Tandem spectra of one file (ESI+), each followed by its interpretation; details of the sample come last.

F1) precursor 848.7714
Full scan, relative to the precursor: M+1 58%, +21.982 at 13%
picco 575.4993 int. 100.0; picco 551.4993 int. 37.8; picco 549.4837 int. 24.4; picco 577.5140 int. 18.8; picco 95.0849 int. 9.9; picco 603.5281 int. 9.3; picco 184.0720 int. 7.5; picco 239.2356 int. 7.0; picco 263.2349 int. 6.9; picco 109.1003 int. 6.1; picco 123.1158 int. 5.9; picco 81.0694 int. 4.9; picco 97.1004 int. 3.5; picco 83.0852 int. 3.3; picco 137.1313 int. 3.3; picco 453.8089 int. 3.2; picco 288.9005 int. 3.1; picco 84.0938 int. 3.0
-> Lipid: TG 50:2 (C53H98O6, [M+NH4]+). Sum composition; the individual chains are not resolved. RT 1027 s. Collision energy 27.
Peak formulas, by exact mass: 81.0694 C6H9+; 95.0849 C7H11+; 109.1003 C8H13+; 123.1158 C9H15+; 239.2356 C16H31O+; 263.2349 C18H31O+; 549.4837 C35H65O4+; 551.4993 C35H67O4+; 575.4993 C37H67O4+; 577.5140 C37H69O4+; 603.5281 C39H71O4+

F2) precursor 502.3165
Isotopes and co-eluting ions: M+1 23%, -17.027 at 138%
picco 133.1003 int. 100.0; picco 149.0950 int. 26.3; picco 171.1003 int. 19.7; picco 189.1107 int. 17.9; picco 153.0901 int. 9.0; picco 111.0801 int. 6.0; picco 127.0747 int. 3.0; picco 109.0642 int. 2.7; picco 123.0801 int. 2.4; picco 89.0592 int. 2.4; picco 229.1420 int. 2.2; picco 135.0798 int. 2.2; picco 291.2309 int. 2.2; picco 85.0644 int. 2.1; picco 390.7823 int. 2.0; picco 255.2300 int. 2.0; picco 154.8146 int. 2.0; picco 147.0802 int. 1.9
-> Level 3: C29H40O6 | [M+NH4]+ | CCCc1ccc(C2OC(C(O)CO)C3OC(c4ccc(CCC)cc4)OC(CCC)C3O2)cc1 or isomer. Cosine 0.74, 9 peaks. RT 1026 s. Collision energy 27.
Peak formulas, by exact mass: 85.0644 C5H9O+; 109.0642 C7H9O+; 133.1003 C10H13+; 147.0802 C10H11O+; 149.0950 C10H13O+; 153.0901 C9H13O2+; 171.1003 C9H15O3+; 189.1107 C9H17O4+

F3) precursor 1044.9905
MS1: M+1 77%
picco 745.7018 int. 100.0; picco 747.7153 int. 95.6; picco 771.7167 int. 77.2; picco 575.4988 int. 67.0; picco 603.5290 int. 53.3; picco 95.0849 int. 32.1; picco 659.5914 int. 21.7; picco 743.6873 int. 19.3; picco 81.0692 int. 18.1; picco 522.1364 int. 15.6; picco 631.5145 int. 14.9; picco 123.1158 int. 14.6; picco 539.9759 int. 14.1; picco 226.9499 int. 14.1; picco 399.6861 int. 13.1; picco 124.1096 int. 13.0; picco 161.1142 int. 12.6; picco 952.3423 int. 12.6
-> The ion is C67H130NO6+. Estimated probability 0.99. RT 1028 s. Collision energy 27.
Peak formulas, by exact mass: 81.0692 C6H9+; 95.0849 C7H11+; 123.1158 C9H15+; 575.4988 C37H67O4+; 603.5290 C39H71O4+; 659.5914 C43H79O4+; 743.6873 C49H91O4+; 745.7018 C49H93O4+; 747.7153 C49H95O4+; 771.7167 C51H95O4+

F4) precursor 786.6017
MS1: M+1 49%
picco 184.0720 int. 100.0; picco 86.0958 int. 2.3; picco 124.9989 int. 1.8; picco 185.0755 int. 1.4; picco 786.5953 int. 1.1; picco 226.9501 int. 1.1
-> phosphatidylcholine; PC 36:2; C44H84NO8P; [M+H]+. RT 1033 s. Collision energy 27.
Peak formulas, by exact mass: 184.0720 C5H15NO4P+; 786.5953 precursor

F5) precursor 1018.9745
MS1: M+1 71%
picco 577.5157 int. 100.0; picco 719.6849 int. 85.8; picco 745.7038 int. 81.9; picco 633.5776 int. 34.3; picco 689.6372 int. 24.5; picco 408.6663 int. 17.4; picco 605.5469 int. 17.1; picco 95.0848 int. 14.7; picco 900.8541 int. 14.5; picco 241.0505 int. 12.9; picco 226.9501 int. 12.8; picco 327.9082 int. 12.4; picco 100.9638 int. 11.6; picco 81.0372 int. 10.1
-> [M+NH4]+ of TG 62:1, C65H124O6 (rule-based lipid annotation). RT 1030 s. Collision energy 27.
Peak formulas, by exact mass: 95.0848 C7H11+; 577.5157 C37H69O4+; 605.5469 C39H73O4+; 633.5776 C41H77O4+; 689.6372 C45H85O4+; 719.6849 C47H91O4+; 745.7038 C49H93O4+

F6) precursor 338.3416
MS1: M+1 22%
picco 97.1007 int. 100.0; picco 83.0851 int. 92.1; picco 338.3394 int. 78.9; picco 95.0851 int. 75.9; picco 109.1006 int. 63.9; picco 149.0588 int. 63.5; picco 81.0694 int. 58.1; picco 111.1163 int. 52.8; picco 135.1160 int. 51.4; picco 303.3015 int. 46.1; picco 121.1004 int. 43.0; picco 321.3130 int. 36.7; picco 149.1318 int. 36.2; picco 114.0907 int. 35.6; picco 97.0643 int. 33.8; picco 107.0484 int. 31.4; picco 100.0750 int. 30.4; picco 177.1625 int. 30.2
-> The ion is C22H44NO+. Possibly formed in the source. Estimated probability 1.00. RT 1031 s. Collision energy 27.
Peak formulas, by exact mass: 81.0694 C6H9+; 83.0851 C6H11+; 95.0851 C7H11+; 97.0643 C6H9O+; 97.1007 C7H13+; 100.0750 C5H10NO+; 109.1006 C8H13+; 111.1163 C8H15+; 114.0907 C6H12NO+; 121.1004 C9H13+; 135.1160 C10H15+; 149.1318 C11H17+; 177.1625 C13H21+; 303.3015 C22H39+ (H2O + NH3 lost); 321.3130 C22H41O+ (NH3 lost); 338.3394 precursor

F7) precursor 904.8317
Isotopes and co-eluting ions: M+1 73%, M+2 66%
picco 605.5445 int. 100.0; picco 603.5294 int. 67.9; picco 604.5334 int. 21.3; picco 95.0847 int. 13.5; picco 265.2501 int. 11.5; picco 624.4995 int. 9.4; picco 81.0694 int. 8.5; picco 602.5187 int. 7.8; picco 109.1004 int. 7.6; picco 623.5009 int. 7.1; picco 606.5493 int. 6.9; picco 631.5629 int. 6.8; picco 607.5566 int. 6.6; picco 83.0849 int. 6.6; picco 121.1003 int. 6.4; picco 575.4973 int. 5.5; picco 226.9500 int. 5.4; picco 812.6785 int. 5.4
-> Lipid: TG 54:2 (C57H106O6, [M+NH4]+). RT 1028 s. Collision energy 27.
Peak formulas, by exact mass: 81.0694 C6H9+; 83.0849 C6H11+; 95.0847 C7H11+; 109.1004 C8H13+; 121.1003 C9H13+; 265.2501 C18H33O+; 575.4973 C37H67O4+; 603.5294 C39H71O4+; 605.5445 C39H73O4+; 631.5629 C41H75O4+

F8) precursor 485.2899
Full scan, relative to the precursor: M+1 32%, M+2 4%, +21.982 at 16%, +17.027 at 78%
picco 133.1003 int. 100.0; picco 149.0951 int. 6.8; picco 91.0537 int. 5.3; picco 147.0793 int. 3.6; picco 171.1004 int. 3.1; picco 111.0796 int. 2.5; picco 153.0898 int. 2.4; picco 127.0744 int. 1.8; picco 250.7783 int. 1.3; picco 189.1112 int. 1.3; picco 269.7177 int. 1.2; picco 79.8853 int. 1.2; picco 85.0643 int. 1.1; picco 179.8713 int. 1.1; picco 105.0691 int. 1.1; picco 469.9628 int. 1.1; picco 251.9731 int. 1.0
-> Level 3: C29H40O6 | [M+H]+ | CCCc1ccc(C2OC(C(O)CO)C3OC(c4ccc(CCC)cc4)OC(CCC)C3O2)cc1 or isomer. Belongs to Benzenoids > Benzene and substituted derivatives. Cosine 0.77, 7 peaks. RT 1027 s. Collision energy 27.
Peak formulas, by exact mass: 91.0537 C7H7+; 105.0691 C8H9+; 111.0796 C7H11O+; 133.1003 C10H13+; 147.0793 C10H11O+; 149.0951 C10H13O+; 153.0898 C9H13O2+

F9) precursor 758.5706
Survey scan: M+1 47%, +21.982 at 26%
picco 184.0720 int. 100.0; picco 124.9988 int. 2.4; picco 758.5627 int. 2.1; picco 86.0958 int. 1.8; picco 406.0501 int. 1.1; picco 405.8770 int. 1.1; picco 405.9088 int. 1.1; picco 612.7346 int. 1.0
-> Lipid: PC 34:2 (C42H80NO8P, [M+H]+). RT 1030 s. Collision energy 27.
Peak formulas, by exact mass: 184.0720 C5H15NO4P+; 758.5627 precursor

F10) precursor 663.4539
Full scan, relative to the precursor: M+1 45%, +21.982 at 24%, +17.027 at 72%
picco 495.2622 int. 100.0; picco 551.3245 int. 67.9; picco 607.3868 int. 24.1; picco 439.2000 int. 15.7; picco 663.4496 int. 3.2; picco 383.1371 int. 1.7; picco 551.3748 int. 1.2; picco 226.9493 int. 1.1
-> Neutral formula C42H63O4P ([M+H]+); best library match Tris(2,4-di-tert-butylphenyl)phosphate, SMILES CC(C)(C)c1ccc(OP(=O)(Oc2ccc(C(C)(C)C)cc2C(C)(C)C)Oc2ccc(C(C)(C)C)cc2C(C)(C)C)c(C(C)(C)C)c1. Isomers are not excluded. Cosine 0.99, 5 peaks. RT 1031 s. Collision energy 27.
Peak formulas, by exact mass: 383.1371 C22H24O4P+; 439.2000 C26H32O4P+; 495.2622 C30H40O4P+; 551.3245 C34H48O4P+; 607.3868 C38H56O4P+ (C4H8 lost); 663.4496 precursor

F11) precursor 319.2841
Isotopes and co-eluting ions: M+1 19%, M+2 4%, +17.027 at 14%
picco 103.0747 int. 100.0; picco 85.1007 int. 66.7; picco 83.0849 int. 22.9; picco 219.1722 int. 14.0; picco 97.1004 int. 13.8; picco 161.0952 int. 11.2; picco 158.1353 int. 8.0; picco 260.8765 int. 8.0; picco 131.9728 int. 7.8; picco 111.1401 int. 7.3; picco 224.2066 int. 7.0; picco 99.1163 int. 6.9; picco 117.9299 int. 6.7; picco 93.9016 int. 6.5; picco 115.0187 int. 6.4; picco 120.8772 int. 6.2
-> C18H39O4+; most likely C18H38O4 as [M+H]+. No structure assigned. Estimated probability 0.92. RT 1032 s. Collision energy 27.
Structure candidates for C18H38O4 [M+H]+, most likely first: 1-[2-[2-(2-methoxyethoxy)ethoxy]ethoxy]undecane, CCCCCCCCCCCOCCOCCOCCOC: 11%; something else: 89%
Peak formulas, by exact mass: 83.0849 C6H11+; 85.1007 C6H13+; 97.1004 C7H13+; 99.1163 C7H15+; 103.0747 C5H11O2+

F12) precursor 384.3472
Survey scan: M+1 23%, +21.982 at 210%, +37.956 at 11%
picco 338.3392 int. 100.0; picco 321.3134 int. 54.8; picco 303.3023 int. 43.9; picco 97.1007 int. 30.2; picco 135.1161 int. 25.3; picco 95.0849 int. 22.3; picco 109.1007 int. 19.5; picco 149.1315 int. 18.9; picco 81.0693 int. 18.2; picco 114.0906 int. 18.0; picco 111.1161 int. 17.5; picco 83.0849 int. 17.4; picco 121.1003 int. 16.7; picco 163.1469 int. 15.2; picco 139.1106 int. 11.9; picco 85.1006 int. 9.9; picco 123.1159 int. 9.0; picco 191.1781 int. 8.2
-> C23H46NO3+; most likely C23H45NO3 as [M+H]+. No structure assigned. Estimated probability 0.92. RT 1027 s. Collision energy 27.
Peak formulas, by exact mass: 81.0693 C6H9+; 83.0849 C6H11+; 85.1006 C6H13+; 95.0849 C7H11+; 97.1007 C7H13+; 109.1007 C8H13+; 111.1161 C8H15+; 114.0906 C6H12NO+; 121.1003 C9H13+; 123.1159 C9H15+; 135.1161 C10H15+; 139.1106 C9H15O+; 149.1315 C11H17+; 163.1469 C12H19+; 191.1781 C14H23+; 303.3023 C22H39+ (CH7NO3 lost); 321.3134 C22H41O+ (CH5NO2 lost); 338.3392 C22H44NO+ (CH2O2 lost)

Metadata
Organism: Helicoverpa armigera
Instrument: Thermo Fusion Tribrid Orbitrap
Material: whole larvae
Time: late response (48 h)
Treatment: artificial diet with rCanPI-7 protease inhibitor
Method: positive mode
Medium: artificial diet
Sample: sample source: Late
Dataset: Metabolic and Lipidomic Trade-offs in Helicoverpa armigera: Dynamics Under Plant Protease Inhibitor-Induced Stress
